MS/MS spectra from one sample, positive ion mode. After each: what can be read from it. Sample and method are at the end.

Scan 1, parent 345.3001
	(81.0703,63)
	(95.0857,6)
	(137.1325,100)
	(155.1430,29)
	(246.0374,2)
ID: Ion formula C20H41O4+; adduct and structure open. (p = 1.00). tR 1.5 min.
Ranked candidates for C10H20O2 [2M+H]+: Terpin, CC1(O)CCC(C(C)(C)O)CC1 (26%); P-Menthane-3,8-diol, CC1CCC(C(C)(C)O)C(O)C1 (20%); 1-hydroxymenthol, CC(C)C1CCC(C)(O)CC1O (6%); 5-(2-hydroxypropan-2-yl)-2-methylcyclohexan-1-ol, CC1CCC(C(C)(C)O)CC1O (6%); hydroxymenthol, CC(C)C1CC(O)C(C)CC1O (6%); none of these (36%)
Fragment ions: 81.0703 = C6H9+; 95.0857 = C7H11+; 137.1325 = C10H17+; 155.1430 = C10H19O+

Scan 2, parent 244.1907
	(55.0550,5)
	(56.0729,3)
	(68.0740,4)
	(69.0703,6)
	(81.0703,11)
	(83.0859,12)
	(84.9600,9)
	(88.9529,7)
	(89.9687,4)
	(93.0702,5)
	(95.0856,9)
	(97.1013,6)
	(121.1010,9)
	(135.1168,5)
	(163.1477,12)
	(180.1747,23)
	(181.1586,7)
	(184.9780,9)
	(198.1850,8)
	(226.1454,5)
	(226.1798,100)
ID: Likely formula C13H25NO3 ([M+H]+, ion C13H26NO3+). Class: Fatty Acyls. (p = 0.94). tR 2.7 min.
Ranked candidates for C13H25NO3 [M+H]+: 13-amino-13-oxotridecanoic acid, NC(=O)CCCCCCCCCCCC(=O)O (in silico) (21%); none of these (79%)
Fragment ions: 55.0550 = C4H7+; 69.0703 = C5H9+; 81.0703 = C6H9+; 83.0859 = C6H11+; 93.0702 = C7H9+; 95.0856 = C7H11+; 97.1013 = C7H13+; 121.1010 = C9H13+; 135.1168 = C10H15+; 163.1477 = C12H19+ (CH7NO3 lost); 180.1747 = C12H22N+ (CH2O2 + H2O lost); 181.1586 = C12H21O+ (CH5NO2 lost); 198.1850 = C12H24NO+ (CH2O2 lost); 226.1798 = C13H24NO2+ (H2O lost)

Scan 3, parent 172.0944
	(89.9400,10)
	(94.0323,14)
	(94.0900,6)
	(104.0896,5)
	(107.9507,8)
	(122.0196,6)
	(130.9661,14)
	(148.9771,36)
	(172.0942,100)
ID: Not annotated. tR 1.2 min.

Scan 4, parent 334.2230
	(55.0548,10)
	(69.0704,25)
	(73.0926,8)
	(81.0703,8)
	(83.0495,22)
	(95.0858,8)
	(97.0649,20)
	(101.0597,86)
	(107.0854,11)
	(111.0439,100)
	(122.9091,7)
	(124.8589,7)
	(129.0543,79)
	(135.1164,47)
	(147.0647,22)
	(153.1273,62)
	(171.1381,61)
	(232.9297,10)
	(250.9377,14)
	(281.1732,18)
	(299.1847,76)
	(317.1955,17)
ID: Likely formula C16H28O6 ([M+NH4]+, ion C16H32NO6+). (p = 0.97). tR 3.1 min.
Ranked candidates for C16H28O6 [M+NH4]+: O=C(O)CCCCCCCCCOC(=O)CCCCC(=O)O (in silico) (17%); none of these (83%)
Fragment ions: 55.0548 = C4H7+; 69.0704 = C5H9+; 81.0703 = C6H9+; 83.0495 = C5H7O+; 95.0858 = C7H11+; 97.0649 = C6H9O+; 101.0597 = C5H9O2+; 107.0854 = C8H11+; 111.0439 = C6H7O2+; 129.0543 = C6H9O3+; 135.1164 = C10H15+; 147.0647 = C6H11O4+; 153.1273 = C10H17O+; 171.1381 = C10H19O2+; 281.1732 = C16H25O4+ (2 H2O + NH3 lost); 299.1847 = C16H27O5+ (H2O + NH3 lost); 317.1955 = C16H29O6+ (NH3 lost)

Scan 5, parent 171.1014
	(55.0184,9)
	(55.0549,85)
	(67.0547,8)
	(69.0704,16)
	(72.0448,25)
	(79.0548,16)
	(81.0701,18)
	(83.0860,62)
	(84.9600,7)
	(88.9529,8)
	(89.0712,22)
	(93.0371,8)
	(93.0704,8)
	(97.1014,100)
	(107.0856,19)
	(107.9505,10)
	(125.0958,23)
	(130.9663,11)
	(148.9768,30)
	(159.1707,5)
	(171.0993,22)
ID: Ion formula C9H15O3+; adduct and structure open. (p = 1.00). tR 1.8 min.
Fragment ions: 55.0184 = C3H3O+; 55.0549 = C4H7+; 67.0547 = C5H7+; 69.0704 = C5H9+; 79.0548 = C6H7+ (C3H8O3 lost); 81.0701 = C6H9+ (C3H6O3 lost); 83.0860 = C6H11+ (C3H4O3 lost); 93.0704 = C7H9+ (C2H6O3 lost); 97.1014 = C7H13+ (C2H2O3 lost); 107.0856 = C8H11+ (CH2O2 + H2O lost); 125.0958 = C8H13O+ (CH2O2 lost)

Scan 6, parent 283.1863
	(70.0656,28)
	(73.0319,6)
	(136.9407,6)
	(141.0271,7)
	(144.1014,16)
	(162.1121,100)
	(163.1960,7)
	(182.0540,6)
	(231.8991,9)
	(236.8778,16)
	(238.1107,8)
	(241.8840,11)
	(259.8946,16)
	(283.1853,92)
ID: Likely formula C11H26N2O6 ([M+H]+, ion C11H27N2O6+). Class: Organonitrogen compounds. (p = 0.94). tR 0.2 min.
Ranked candidates for C11H26N2O6 [M+H]+: Bis-tris propane, OCC(CO)(CO)NCCCNC(CO)(CO)CO (51%); CCC(N(CO)C(CO)CO)N(CO)C(CO)CO (4%); OCC(O)C(O)CNCCCNCC(O)C(O)CO (in silico) (3%); none of these (42%)
Fragment ions: 70.0656 = C4H8N+; 144.1014 = C7H14NO2+; 162.1121 = C7H16NO3+; 283.1853 = C11H27N2O6+ precursor

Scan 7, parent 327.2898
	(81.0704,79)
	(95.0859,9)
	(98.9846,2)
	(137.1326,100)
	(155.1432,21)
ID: Ion formula C20H39O3+; adduct and structure open. (p = 0.92). tR 1.6 min.
Fragment ions: 81.0704 = C6H9+; 95.0859 = C7H11+; 137.1326 = C10H17+; 155.1432 = C10H19O+

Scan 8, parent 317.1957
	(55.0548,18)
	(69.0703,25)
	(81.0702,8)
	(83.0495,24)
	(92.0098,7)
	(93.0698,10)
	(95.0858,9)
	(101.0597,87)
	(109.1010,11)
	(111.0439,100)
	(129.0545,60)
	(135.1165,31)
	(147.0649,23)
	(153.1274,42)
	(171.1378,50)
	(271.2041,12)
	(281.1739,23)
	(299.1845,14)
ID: Ion formula C16H29O6+; adduct and structure open. (p = 1.00). tR 3.1 min.
Fragment ions: 55.0548 = C4H7+; 69.0703 = C5H9+; 81.0702 = C6H9+; 83.0495 = C5H7O+; 93.0698 = C7H9+; 95.0858 = C7H11+; 101.0597 = C5H9O2+; 109.1010 = C8H13+; 111.0439 = C6H7O2+; 129.0545 = C6H9O3+; 135.1165 = C10H15+; 147.0649 = C6H11O4+; 153.1274 = C10H17O+; 171.1378 = C10H19O2+; 281.1739 = C16H25O4+ (2 H2O lost); 299.1845 = C16H27O5+ (H2O lost)

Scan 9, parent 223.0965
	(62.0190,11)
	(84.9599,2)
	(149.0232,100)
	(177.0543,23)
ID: C12H14O4, seen as [M+H]+; assigned to Diethyl phthalate, CCOC(=O)c1ccccc1C(=O)OCC. (p = 0.90). tR 3.3 min.
Ranked candidates for C12H14O4 [M+H]+: Diethyl phthalate, CCOC(=O)c1ccccc1C(=O)OCC (90%); 3,3-diethoxy-2-benzofuran-1-one, CCOC1(OCC)OC(=O)c2ccccc21 (5%); none of these (5%)
Fragment ions: 149.0232 = C8H5O3+ (C4H10O lost); 177.0543 = C10H9O3+ (C2H6O lost)

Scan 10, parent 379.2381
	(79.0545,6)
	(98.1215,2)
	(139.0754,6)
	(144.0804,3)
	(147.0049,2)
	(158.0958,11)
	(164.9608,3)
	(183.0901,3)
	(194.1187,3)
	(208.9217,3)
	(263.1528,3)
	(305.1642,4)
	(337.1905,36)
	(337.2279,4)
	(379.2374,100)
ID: Ion formula C24H31N2O2+; adduct and structure open. (p = 0.99). tR 2.6 min.
Fragment ions: 79.0545 = C6H7+; 139.0754 = C8H11O2+; 144.0804 = C10H10N+; 158.0958 = C11H12N+; 194.1187 = C11H16NO2+; 263.1528 = C18H19N2+; 305.1642 = C20H21N2O+ (C4H10O lost); 337.1905 = C21H25N2O2+ (C3H6 lost); 337.2279 = C22H29N2O+ (C2H2O lost); 379.2374 = C24H31N2O2+ precursor

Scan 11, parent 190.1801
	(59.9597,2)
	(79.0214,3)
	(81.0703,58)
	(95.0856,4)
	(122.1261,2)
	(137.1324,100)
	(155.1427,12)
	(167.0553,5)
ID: Likely formula C10H20O2 ([M+NH4]+, ion C10H24NO2+). (p = 0.92). tR 1.6 min.
Ranked candidates for C10H20O2 [M+NH4]+: Terpin, CC1(O)CCC(C(C)(C)O)CC1 (45%); P-Menthane-3,8-diol, CC1CCC(C(C)(C)O)C(O)C1 (18%); hydroxymenthol, CC(C)C1CC(O)C(C)CC1O (8%); 2-(2-hydroxypropan-2-yl)-1-methylcyclohexan-1-ol, CC(C)(O)C1CCCCC1(C)O (6%); none of these (23%)
Fragment ions: 81.0703 = C6H9+; 137.1324 = C10H17+ (2 H2O + NH3 lost); 155.1427 = C10H19O+ (H2O + NH3 lost)

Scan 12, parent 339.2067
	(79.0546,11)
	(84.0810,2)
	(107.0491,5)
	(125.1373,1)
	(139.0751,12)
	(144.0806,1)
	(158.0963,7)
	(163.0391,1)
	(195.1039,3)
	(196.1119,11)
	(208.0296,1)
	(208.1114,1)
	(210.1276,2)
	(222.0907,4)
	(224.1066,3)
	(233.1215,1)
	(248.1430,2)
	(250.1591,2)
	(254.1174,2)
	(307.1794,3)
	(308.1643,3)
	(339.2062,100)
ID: Likely formula C21H26N2O2 ([M+H]+, ion C21H27N2O2+). (p = 0.98). tR 2.4 min.
Ranked candidates for C21H26N2O2 [M+H]+: Talcarpine, CC1OCC2C(CC3c4c(c5ccccc5n4C)CC2N3C)C1C=O (5%); CC=C1CN(C)C2Cc3c([nH]c4ccccc34)CCC1C2C(=O)OC (in silico) (5%); none of these (90%)
Fragment ions: 79.0546 = C6H7+; 84.0810 = C5H10N+; 107.0491 = C7H7O+; 139.0751 = C8H11O2+; 144.0806 = C10H10N+; 158.0963 = C11H12N+; 195.1039 = C14H13N+•; 196.1119 = C14H14N+; 208.1114 = C15H14N+; 210.1276 = C15H16N+; 222.0907 = C15H12NO+; 224.1066 = C15H14NO+; 248.1430 = C18H18N+ (C3H9NO2 lost); 250.1591 = C18H20N+ (C3H7NO2 lost); 254.1174 = C16H16NO2+ (C5H11N lost); 307.1794 = C20H23N2O+ (CH4O lost); 308.1643 = C20H22NO2+ (CH5N lost); 339.2062 = C21H27N2O2+ precursor

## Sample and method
Instrument: LTQ Orbitrap
Preparation in this study: Pure compounds analysed by LC-MS/MS on an LTQ Orbitrap in positive ion mode.
Material: pure plant-isolated natural compound
Run type: standard
Method: LTQ Orbitrap, positive mode
Title: MSMS-Chooser-[PF078-Stds-01]
Keywords: Natural produtcs, Plant isolated compounds, Pure compounds
Accession: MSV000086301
